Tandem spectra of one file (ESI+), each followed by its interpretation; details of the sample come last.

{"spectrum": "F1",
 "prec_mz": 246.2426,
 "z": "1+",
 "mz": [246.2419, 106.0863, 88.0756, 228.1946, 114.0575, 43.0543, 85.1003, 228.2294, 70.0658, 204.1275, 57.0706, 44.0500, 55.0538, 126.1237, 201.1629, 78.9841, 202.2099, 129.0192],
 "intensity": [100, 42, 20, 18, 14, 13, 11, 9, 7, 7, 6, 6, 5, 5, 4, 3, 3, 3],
 "annotation": ["precursor", "C4H12NO2+", "C4H10NO+", "", "", "C3H7+", "C6H13+", "", "C4H8N+", "", "C4H9+", "C2H6N+", "C4H7+", "", "", "", "", ""]}
-> C14H32NO2+; most likely C14H31NO2 as [M+H]+. No structure assigned. RT = 4.3 min.
Candidates, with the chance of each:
  0.34 2-[decyl(2-hydroxyethyl)amino]ethanol, CCCCCCCCCCN(CCO)CCO as [M+H]+
  0.08 Myristic acid, CCCCCCCCCCCCCC(=O)O as [M+NH4]+
  0.58 other

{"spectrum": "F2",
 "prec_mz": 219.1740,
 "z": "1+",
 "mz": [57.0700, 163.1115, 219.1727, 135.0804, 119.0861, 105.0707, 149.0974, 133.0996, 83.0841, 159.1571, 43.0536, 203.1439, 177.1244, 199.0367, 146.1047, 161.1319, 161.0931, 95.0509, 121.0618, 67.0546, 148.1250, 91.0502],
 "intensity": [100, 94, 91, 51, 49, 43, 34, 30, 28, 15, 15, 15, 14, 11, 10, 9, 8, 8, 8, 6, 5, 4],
 "annotation": ["C4H9+", "C11H15O+ loss of C4H8", "precursor", "C9H11O+ loss of C6H12", "C9H11+", "C8H9+", "", "", "", "", "C3H7+", "C14H19O+ loss of CH4", "", "", "", "C12H17+ loss of C3H6O", "", "", "", "C5H7+", "", ""]}
-> C15H23O+; most likely C15H22O as [M+H]+. No structure assigned. RT = 4.4 min.
Candidates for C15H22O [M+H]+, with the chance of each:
  0.28 3,5-Di-tert-butylbenzaldehyde, CC(C)(C)c1cc(C=O)cc(C(C)(C)C)c1
  0.72 other

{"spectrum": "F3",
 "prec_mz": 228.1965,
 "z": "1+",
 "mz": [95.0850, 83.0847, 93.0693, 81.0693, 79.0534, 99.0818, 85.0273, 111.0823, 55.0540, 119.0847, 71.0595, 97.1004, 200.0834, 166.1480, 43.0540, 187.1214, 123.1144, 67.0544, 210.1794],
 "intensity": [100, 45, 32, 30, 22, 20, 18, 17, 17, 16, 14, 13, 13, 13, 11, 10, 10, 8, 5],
 "annotation": ["C7H11+", "C6H11+", "C7H9+", "C6H9+", "C6H7+", "", "C4H5O2+", "", "C4H7+", "C9H11+", "", "C7H13+", "", "", "C3H7+", "", "", "C5H7+", ""]}
-> The ion is C13H26NO2+. RT = 4.4 min

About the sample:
Organism or sample type: Homo sapiens
Mass spectrometer: 6545 Q-TOF LC/MS
Dose: 2 uL injection
Study: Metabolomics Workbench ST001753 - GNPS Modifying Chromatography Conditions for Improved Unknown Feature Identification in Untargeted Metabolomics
Keywords: GNPS
